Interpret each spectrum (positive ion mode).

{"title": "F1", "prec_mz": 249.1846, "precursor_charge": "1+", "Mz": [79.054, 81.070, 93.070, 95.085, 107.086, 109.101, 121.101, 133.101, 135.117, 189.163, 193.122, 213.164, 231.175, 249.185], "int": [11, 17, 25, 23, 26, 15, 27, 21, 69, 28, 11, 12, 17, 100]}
Composition C16H25O2+; not identified further. Retention time: 6.8 min.
Assigned peaks: 249.185 precursor | 231.175 C16H23O+ (H2O lost) | 213.164 C16H21+ (2 H2O lost) | 193.122 C12H17O2+ (C4H8 lost) | 189.163 C14H21+ (C2H4O2 lost) | 135.117 C10H15+ (C6H10O2 lost) | 133.101 C10H13+ (C6H12O2 lost) | 121.101 C9H13+ (C7H12O2 lost) | 109.101 C8H13+ (C8H12O2 lost) | 107.086 C8H11+ (C8H14O2 lost) | 95.085 C7H11+ (C9H14O2 lost) | 93.070 C7H9+ (C9H16O2 lost) | 81.070 C6H9+ (C10H16O2 lost) | 79.054 C6H7+ (C10H18O2 lost)

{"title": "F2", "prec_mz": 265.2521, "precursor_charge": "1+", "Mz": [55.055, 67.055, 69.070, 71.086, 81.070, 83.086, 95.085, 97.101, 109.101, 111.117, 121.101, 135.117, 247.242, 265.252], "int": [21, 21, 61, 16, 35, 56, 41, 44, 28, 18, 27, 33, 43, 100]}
[M+H-H2O]+ of FA 18:1, C18H34O2; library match, given at the level the spectrum supports. Compound class: fatty acid. Retention time: 6.9 min.
Assigned peaks: 265.252 precursor | 247.242 C18H31+ (H2O lost) | 135.117 C10H15+ (C8H18O lost) | 121.101 C9H13+ (C9H20O lost) | 111.117 C8H15+ (C10H18O lost) | 109.101 C8H13+ (C10H20O lost) | 97.101 C7H13+ (C11H20O lost) | 95.085 C7H11+ (C11H22O lost) | 83.086 C6H11+ (C12H22O lost) | 81.070 C6H9+ (C12H24O lost) | 71.086 C5H11+ (C13H22O lost) | 69.070 C5H9+ (C13H24O lost) | 67.055 C5H7+ (C13H26O lost) | 55.055 C4H7+

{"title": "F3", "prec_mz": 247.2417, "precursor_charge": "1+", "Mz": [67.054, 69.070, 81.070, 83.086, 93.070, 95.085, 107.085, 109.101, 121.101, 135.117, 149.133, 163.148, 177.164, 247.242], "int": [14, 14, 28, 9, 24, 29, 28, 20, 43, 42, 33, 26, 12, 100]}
Composition C18H31+; not identified further. Retention time: 6.9 min.
Assigned peaks: 247.242 precursor | 177.164 C13H21+ (C5H10 lost) | 163.148 C12H19+ (C6H12 lost) | 149.133 C11H17+ (C7H14 lost) | 135.117 C10H15+ (C8H16 lost) | 121.101 C9H13+ (C9H18 lost) | 109.101 C8H13+ (C10H18 lost) | 107.085 C8H11+ (C10H20 lost) | 95.085 C7H11+ (C11H20 lost) | 93.070 C7H9+ (C11H22 lost) | 83.086 C6H11+ (C12H20 lost) | 81.070 C6H9+ (C12H22 lost) | 69.070 C5H9+ (C13H22 lost) | 67.054 C5H7+ (C13H24 lost)

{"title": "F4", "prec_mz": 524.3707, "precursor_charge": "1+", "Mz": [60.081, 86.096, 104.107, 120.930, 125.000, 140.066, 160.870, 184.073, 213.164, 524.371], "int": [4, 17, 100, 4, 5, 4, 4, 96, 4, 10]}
Lipid: LPC 18:0 (C26H54NO7P, [M+H]+). Branching and the place of the chain on the backbone are not determined. Retention time: 7.0 min.
Assigned peaks: 524.371 precursor | 213.164 C16H21+ | 184.073 C5H15NO4P+ | 125.000 C2H6O4P+ | 104.107 C5H14NO+ | 86.096 C5H12N+

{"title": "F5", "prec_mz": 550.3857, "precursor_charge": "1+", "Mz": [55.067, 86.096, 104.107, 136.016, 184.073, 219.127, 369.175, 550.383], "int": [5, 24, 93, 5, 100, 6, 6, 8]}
Lipid: LPC 20:1 (C28H56NO7P, [M+H]+). Retention time: 7.0 min.
Assigned peaks: 550.383 precursor | 184.073 C5H15NO4P+ | 136.016 C3H7NO3P+ | 104.107 C5H14NO+ | 86.096 C5H12N+

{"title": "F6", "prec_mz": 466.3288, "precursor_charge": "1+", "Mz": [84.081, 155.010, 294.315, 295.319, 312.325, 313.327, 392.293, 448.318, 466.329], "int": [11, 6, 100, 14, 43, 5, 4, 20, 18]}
Ion C23H49NO6P+, likely [M+H]+ of C23H48NO6P; structure open. Class: Glycerophospholipids. Retention time: 7.0 min.
Ranked candidates for C23H48NO6P [M+H]+: CCCCCCCCC=CCCCCCCCCNCCOP(=O)(O)OCC(O)CO (in silico) (0.09) | not listed (0.91)
Assigned peaks: 466.329 precursor | 448.318 C23H47NO5P+ (H2O lost) | 392.293 C20H43NO4P+ (C3H6O2 lost) | 312.325 C20H42NO+ (C3H7O5P lost) | 294.315 C20H40N+ (C3H9O6P lost) | 155.010 C3H8O5P+ | 84.081 C5H10N+

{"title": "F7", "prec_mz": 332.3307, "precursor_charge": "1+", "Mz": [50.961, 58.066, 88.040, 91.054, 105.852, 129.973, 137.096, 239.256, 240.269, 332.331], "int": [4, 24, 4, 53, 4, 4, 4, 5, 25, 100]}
Benzyl-dimethyl-tetradecylammonium, CCCCCCCCCCCCCC[N+](C)(C)Cc1ccccc1 or a close isomer (C23H42N, [M]+). Class: Benzene and substituted derivatives. Retention time: 7.1 min.
Ranked candidates for C23H42N [M]+: Benzyl-dimethyl-tetradecylammonium, CCCCCCCCCCCCCC[N+](C)(C)Cc1ccccc1 (0.94) | not listed (0.06)
Assigned peaks: 332.331 precursor | 240.269 C16H34N+ (C7H8 lost) | 91.054 C7H7+ | 58.066 C3H8N+

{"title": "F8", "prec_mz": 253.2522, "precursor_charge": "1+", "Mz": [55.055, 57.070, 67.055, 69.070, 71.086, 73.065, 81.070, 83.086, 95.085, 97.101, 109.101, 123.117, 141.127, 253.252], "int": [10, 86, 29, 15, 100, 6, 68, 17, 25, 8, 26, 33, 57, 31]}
Composition C17H33O+; not identified further. Class: Fatty Acyls. Retention time: 7.2 min.
Assigned peaks: 253.252 precursor | 141.127 C9H17O+ (C8H16 lost) | 123.117 C9H15+ (C8H18O lost) | 109.101 C8H13+ (C9H20O lost) | 97.101 C7H13+ (C10H20O lost) | 95.085 C7H11+ (C10H22O lost) | 83.086 C6H11+ (C11H22O lost) | 81.070 C6H9+ (C11H24O lost) | 73.065 C4H9O+ (C13H24 lost) | 71.086 C5H11+ (C12H22O lost) | 69.070 C5H9+ (C12H24O lost) | 67.055 C5H7+ (C12H26O lost) | 57.070 C4H9+ (C13H24O lost) | 55.055 C4H7+ (C13H26O lost)

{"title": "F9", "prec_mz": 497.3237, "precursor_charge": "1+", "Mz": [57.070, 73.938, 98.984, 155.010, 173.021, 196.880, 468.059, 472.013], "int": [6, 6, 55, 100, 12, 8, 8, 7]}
Lipid LPG O-18:1 (C24H49O8P, [M+H]+); chains and positions are not fixed. Retention time: 7.6 min.
Assigned peaks: 173.021 C3H10O6P+ | 155.010 C3H8O5P+ | 98.984 H4O4P+ | 57.070 C4H9+

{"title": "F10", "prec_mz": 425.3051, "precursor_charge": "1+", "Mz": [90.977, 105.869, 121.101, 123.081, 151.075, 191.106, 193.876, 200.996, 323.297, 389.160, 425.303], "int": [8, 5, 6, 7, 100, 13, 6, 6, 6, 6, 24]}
Composition C28H41O3+; not identified further. Retention time: 7.6 min.
Assigned peaks: 425.303 precursor | 191.106 C12H15O2+ | 151.075 C9H11O2+ | 123.081 C8H11O+ | 121.101 C9H13+

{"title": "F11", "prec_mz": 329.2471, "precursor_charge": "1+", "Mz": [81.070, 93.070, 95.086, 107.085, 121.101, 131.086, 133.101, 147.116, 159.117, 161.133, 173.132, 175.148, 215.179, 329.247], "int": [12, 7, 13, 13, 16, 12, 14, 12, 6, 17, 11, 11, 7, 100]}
Composition C22H33O2+; not identified further. Class: Fatty Acyls. Retention time: 7.7 min.
Assigned peaks: 329.247 precursor | 215.179 C16H23+ (C6H10O2 lost) | 175.148 C13H19+ (C9H14O2 lost) | 173.132 C13H17+ (C9H16O2 lost) | 161.133 C12H17+ (C10H16O2 lost) | 159.117 C12H15+ (C10H18O2 lost) | 147.116 C11H15+ (C11H18O2 lost) | 133.101 C10H13+ (C12H20O2 lost) | 131.086 C10H11+ (C12H22O2 lost) | 121.101 C9H13+ | 107.085 C8H11+ | 95.086 C7H11+ | 93.070 C7H9+ | 81.070 C6H9+

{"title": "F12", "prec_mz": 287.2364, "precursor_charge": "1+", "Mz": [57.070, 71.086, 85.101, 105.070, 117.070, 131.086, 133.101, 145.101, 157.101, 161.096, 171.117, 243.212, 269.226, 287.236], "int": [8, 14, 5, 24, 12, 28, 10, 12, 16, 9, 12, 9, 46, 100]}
Composition C20H31O+; not identified further. Retention time: 7.8 min.
Assigned peaks: 287.236 precursor | 269.226 C20H29+ (H2O lost) | 243.212 C18H27+ (C2H4O lost) | 171.117 C13H15+ (C7H16O lost) | 161.096 C11H13O+ (C9H18 lost) | 157.101 C12H13+ (C8H18O lost) | 145.101 C11H13+ (C9H18O lost) | 133.101 C10H13+ (C10H18O lost) | 131.086 C10H11+ (C10H20O lost) | 117.070 C9H9+ (C11H22O lost) | 105.070 C8H9+ (C12H22O lost) | 85.101 C6H13+ | 71.086 C5H11+ | 57.070 C4H9+

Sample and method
Sample origin: Rattus
Acquired on: Q Exactive
Preparation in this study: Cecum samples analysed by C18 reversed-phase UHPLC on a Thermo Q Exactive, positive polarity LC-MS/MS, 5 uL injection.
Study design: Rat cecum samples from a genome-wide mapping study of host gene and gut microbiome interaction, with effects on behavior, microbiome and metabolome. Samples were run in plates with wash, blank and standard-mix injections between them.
Material: cecum
Method: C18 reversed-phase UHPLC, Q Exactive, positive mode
Data set: SEED - Rat Cecum
